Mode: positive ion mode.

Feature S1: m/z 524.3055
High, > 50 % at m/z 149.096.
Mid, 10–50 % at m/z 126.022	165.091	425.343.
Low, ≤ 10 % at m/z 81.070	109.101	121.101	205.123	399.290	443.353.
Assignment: Composition C28H46NO6S+; not identified further. Eluted at 441 s.
Annotated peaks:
- 81.070 C6H9+
- 109.101 C8H13+
- 121.101 C9H13+
- 126.022 C2H8NO3S+
- 149.096 C10H13O+
- 165.091 C10H13O2+
- 205.123 C13H17O2+
- 399.290 C26H39O3+ (loss of C2H7NO3S)

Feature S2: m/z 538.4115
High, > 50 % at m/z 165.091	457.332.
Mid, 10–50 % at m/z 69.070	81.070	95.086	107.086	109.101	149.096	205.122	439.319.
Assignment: Composition C31H56NO6+; not identified further. Likely class: Prenol lipids. Eluted at 443 s.
Annotated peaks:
- 69.070 C5H9+
- 81.070 C6H9+
- 95.086 C7H11+
- 107.086 C8H11+
- 109.101 C8H13+
- 149.096 C10H13O+
- 165.091 C10H13O2+
- 205.122 C13H17O2+
- 439.319 C29H43O3+ (loss of C2H13NO3)
- 457.332 C29H45O4+ (loss of C2H11NO2)

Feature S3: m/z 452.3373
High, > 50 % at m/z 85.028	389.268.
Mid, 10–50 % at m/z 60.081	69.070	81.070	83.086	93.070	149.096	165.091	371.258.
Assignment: Fragments are those of a acylcarnitine. Mass fits CAR 19:3;O, C26H45NO5, as [M+H]+. Eluted at 444 s.
Annotated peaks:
- 60.081 C3H10N+
- 69.070 C5H9+
- 81.070 C6H9+
- 83.086 C6H11+
- 85.028 C4H5O2+
- 93.070 C7H9+
- 149.096 C10H13O+
- 165.091 C10H13O2+
- 371.258 C24H35O3+ (loss of C2H11NO2)
- 389.268 C24H37O4+ (loss of C2H9NO)

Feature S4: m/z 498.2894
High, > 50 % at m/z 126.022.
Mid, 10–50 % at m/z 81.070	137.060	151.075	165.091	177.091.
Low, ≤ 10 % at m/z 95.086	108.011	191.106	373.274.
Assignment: Composition C26H44NO6S+; not identified further. Eluted at 446 s.
Annotated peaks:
- 81.070 C6H9+
- 95.086 C7H11+
- 108.011 C2H6NO2S+
- 126.022 C2H8NO3S+
- 137.060 C8H9O2+
- 151.075 C9H11O2+
- 165.091 C10H13O2+
- 177.091 C11H13O2+
- 191.106 C12H15O2+
- 373.274 C24H37O3+ (loss of C2H7NO3S)

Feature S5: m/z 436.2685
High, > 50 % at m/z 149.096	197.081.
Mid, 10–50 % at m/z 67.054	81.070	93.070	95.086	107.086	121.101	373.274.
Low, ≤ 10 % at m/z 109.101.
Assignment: Ion C24H38NO6+, likely [M+NH4]+ of C24H34O6; structure open. Likely class: Prenol lipids. Eluted at 455 s.
Annotated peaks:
- 67.054 C5H7+
- 81.070 C6H9+
- 93.070 C7H9+
- 95.086 C7H11+
- 107.086 C8H11+
- 109.101 C8H13+
- 121.101 C9H13+
- 149.096 C10H13O+
- 197.081 C10H13O4+

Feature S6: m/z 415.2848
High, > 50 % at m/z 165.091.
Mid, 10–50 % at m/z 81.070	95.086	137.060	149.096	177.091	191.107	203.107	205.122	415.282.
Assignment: Composition C26H39O4+; not identified further. Eluted at 456 s.
Annotated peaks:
- 81.070 C6H9+
- 95.086 C7H11+
- 137.060 C8H9O2+
- 149.096 C10H13O+
- 165.091 C10H13O2+
- 177.091 C11H13O2+
- 191.107 C12H15O2+
- 203.107 C13H15O2+
- 205.122 C13H17O2+
- 415.282 C26H39O4+ precursor

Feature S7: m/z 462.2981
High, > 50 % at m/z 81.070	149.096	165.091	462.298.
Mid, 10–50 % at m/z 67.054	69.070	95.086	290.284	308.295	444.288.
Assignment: Composition C23H45NO6P+; not identified further. This ion alone may not settle the call. Eluted at 457 s.
Annotated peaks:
- 67.054 C5H7+
- 69.070 C5H9+
- 81.070 C6H9+
- 95.086 C7H11+
- 149.096 C10H13O+
- 165.091 C10H13O2+
- 290.284 C20H36N+ (loss of C3H9O6P)
- 308.295 C20H38NO+ (loss of C3H7O5P)
- 444.288 C23H43NO5P+ (loss of H2O)
- 462.298 C23H45NO6P+ precursor

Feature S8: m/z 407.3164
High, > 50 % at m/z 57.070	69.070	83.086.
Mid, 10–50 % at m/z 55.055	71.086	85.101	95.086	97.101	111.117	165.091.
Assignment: Ion formula probably C25H43O4+. Eluted at 459 s.
Annotated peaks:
- 55.055 C4H7+
- 57.070 C4H9+
- 69.070 C5H9+
- 71.086 C5H11+
- 83.086 C6H11+
- 85.101 C6H13+
- 95.086 C7H11+
- 97.101 C7H13+
- 111.117 C8H15+
- 165.091 C10H13O2+

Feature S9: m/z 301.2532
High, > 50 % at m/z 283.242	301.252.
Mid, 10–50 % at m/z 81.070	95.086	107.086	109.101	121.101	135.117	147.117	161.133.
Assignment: Composition C21H33O+; not identified further. Likely class: Steroids and steroid derivatives. Eluted at 460 s.
Annotated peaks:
- 81.070 C6H9+
- 95.086 C7H11+
- 107.086 C8H11+ (loss of C13H22O)
- 109.101 C8H13+ (loss of C13H20O)
- 121.101 C9H13+ (loss of C12H20O)
- 135.117 C10H15+ (loss of C11H18O)
- 147.117 C11H15+ (loss of C10H18O)
- 161.133 C12H17+ (loss of C9H16O)
- 283.242 C21H31+ (loss of H2O)
- 301.252 C21H33O+ precursor

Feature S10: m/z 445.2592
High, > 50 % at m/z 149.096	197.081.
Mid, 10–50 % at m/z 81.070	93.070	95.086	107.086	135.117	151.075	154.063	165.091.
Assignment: Composition C26H37O6+; not identified further. Likely class: Prenol lipids. Eluted at 471 s.
Annotated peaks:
- 81.070 C6H9+
- 93.070 C7H9+
- 95.086 C7H11+
- 107.086 C8H11+
- 135.117 C10H15+
- 149.096 C10H13O+
- 151.075 C9H11O2+
- 154.063 C8H10O3+•
- 165.091 C10H13O2+
- 197.081 C10H13O4+

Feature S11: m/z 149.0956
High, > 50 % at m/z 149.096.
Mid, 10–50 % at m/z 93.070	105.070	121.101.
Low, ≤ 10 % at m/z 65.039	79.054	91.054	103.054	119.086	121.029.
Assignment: Composition C10H13O+; not identified further. Co-elutes with S10, which gives this ion as a fragment: possibly formed in the source. Eluted at 472 s.
Annotated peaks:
- 65.039 C5H5+ (loss of C5H8O)
- 79.054 C6H7+ (loss of C4H6O)
- 91.054 C7H7+ (loss of C3H6O)
- 93.070 C7H9+ (loss of C3H4O)
- 103.054 C8H7+ (loss of C2H6O)
- 105.070 C8H9+ (loss of C2H4O)
- 119.086 C9H11+ (loss of CH2O)
- 121.101 C9H13+ (loss of CO)
- 149.096 C10H13O+ precursor

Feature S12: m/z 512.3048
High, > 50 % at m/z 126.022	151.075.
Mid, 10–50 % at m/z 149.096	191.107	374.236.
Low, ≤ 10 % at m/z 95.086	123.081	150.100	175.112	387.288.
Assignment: Ion C27H46NO6S+, likely [M+H]+ of C27H45NO6S; structure open. Eluted at 484 s.
Candidates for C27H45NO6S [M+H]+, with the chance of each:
- Cc1c(O)cc2c(c1C)OC(C)(CCCC(C)CCCC(C)CCC(=O)NCCS(=O)(=O)O)CC2 (in silico), p=17%
- not listed, p=83%
Annotated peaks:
- 95.086 C7H11+
- 123.081 C8H11O+
- 126.022 C2H8NO3S+
- 149.096 C10H13O+
- 151.075 C9H11O2+
- 175.112 C12H15O+
- 191.107 C12H15O2+
- 374.236 C19H36NO4S+ (loss of C8H10O2)
- 387.288 C25H39O3+ (loss of C2H7NO3S)

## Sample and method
Species: Mus musculus
Instrument: Q Exactive
Data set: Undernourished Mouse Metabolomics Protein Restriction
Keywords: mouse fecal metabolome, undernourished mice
